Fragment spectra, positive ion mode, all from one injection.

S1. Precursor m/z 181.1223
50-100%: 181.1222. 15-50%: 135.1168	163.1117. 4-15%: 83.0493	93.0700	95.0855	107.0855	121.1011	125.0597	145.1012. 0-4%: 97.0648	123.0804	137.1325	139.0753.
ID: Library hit: Dihydroactinidiolide; C11H16O2; [M+H]+; CC1(C)CCCC2(C)OC(=O)C=C12. Class: Organoheterocyclic compounds > Benzofurans. Eluted at 8.1 min.
Fragment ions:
181.1222 C11H17O2+ (precursor)
163.1117 C11H15O+
145.1012 C11H13+
139.0753 C8H11O2+
137.1325 C10H17+
135.1168 C10H15+
125.0597 C7H9O2+
107.0855 C8H11+
97.0648 C6H9O+
95.0855 C7H11+
93.0700 C7H9+

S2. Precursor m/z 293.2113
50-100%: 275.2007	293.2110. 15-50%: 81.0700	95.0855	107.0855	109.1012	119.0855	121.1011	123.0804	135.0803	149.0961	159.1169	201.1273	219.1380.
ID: Level 3: related to the [M+H-H2O]+ ion of 7-methylidene-10-oxo-4-propan-2-ylundec-5-enoic acid, C=C(C=CC(CCC(=O)O)C(C)C)CCC(C)=O, with +C3H6O (+58.0419 Da). That gives C18H29O3+. Treat the relationship as a lead only. Eluted at 8.1 min.
Fragment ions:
293.2110 C18H29O3+ (precursor)
275.2007 C18H27O2+
219.1380 C14H19O2+
159.1169 C12H15+
149.0961 C10H13O+
119.0855 C9H11+
109.1012 C8H13+
107.0855 C8H11+
95.0855 C7H11+
81.0700 C6H9+

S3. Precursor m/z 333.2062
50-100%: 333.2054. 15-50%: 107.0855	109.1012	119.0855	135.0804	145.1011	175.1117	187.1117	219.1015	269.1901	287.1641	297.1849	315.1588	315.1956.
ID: The ion is C20H29O4+. Eluted at 8.1 min.
Fragment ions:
333.2054 C20H29O4+ (precursor)
315.1956 C20H27O3+
297.1849 C20H25O2+
287.1641 C18H23O3+
269.1901 C19H25O+
219.1015 C13H15O3+
187.1117 C13H15O+
175.1117 C12H15O+
145.1011 C11H13+
119.0855 C9H11+
109.1012 C8H13+
107.0855 C8H11+

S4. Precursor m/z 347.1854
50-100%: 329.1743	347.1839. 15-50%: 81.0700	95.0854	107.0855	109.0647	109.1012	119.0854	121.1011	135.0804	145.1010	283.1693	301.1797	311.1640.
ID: The ion is C20H27O5+. Eluted at 8.1 min.
Fragment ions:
347.1839 C20H27O5+ (precursor)
329.1743 C20H25O4+
311.1640 C20H23O3+
301.1797 C19H25O3+
283.1693 C19H23O2+
145.1010 C11H13+
119.0854 C9H11+
109.1012 C8H13+
109.0647 C7H9O+
107.0855 C8H11+
95.0854 C7H11+
81.0700 C6H9+

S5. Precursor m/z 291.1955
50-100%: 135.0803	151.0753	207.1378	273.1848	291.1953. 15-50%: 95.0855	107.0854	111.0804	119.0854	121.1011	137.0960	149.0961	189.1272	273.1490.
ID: The ion is C18H27O3+. Eluted at 8.1 min.
Fragment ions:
291.1953 C18H27O3+ (precursor)
273.1848 C18H25O2+
207.1378 C13H19O2+
189.1272 C13H17O+
151.0753 C9H11O2+
149.0961 C10H13O+
137.0960 C9H13O+
119.0854 C9H11+
111.0804 C7H11O+
107.0854 C8H11+
95.0855 C7H11+

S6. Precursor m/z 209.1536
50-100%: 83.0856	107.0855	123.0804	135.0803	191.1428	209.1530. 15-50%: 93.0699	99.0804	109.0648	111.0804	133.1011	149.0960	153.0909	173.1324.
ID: The ion is C13H21O2+. Eluted at 8.1 min.
Fragment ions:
209.1530 C13H21O2+ (precursor)
191.1428 C13H19O+
173.1324 C13H17+
153.0909 C9H13O2+
149.0960 C10H13O+
111.0804 C7H11O+
109.0648 C7H9O+
107.0855 C8H11+
99.0804 C6H11O+
93.0699 C7H9+
83.0856 C6H11+

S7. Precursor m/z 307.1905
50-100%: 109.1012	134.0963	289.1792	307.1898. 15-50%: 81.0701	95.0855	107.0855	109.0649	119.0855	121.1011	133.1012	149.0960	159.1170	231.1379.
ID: The ion is C18H27O4+. Eluted at 8.1 min.
Fragment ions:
307.1898 C18H27O4+ (precursor)
289.1792 C18H25O3+
231.1379 C15H19O2+
159.1170 C12H15+
149.0960 C10H13O+
119.0855 C9H11+
109.1012 C8H13+
109.0649 C7H9O+
107.0855 C8H11+
95.0855 C7H11+
81.0701 C6H9+

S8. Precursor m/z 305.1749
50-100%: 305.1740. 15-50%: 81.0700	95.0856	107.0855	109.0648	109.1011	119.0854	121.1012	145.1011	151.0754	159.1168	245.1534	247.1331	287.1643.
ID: The ion is C18H25O4+. Eluted at 8.1 min.
Fragment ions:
305.1740 C18H25O4+ (precursor)
287.1643 C18H23O3+
247.1331 C15H19O3+
245.1534 C16H21O2+
159.1168 C12H15+
151.0754 C9H11O2+
145.1011 C11H13+
119.0854 C9H11+
109.1011 C8H13+
109.0648 C7H9O+
107.0855 C8H11+
95.0856 C7H11+
81.0700 C6H9+

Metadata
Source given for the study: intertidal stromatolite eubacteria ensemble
Mass spectrometer: Q Exactive
Material: pool water (dissolved organic matter)
Site: S6
Method: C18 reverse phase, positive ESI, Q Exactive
Setting: stromatolite barrage pool
Data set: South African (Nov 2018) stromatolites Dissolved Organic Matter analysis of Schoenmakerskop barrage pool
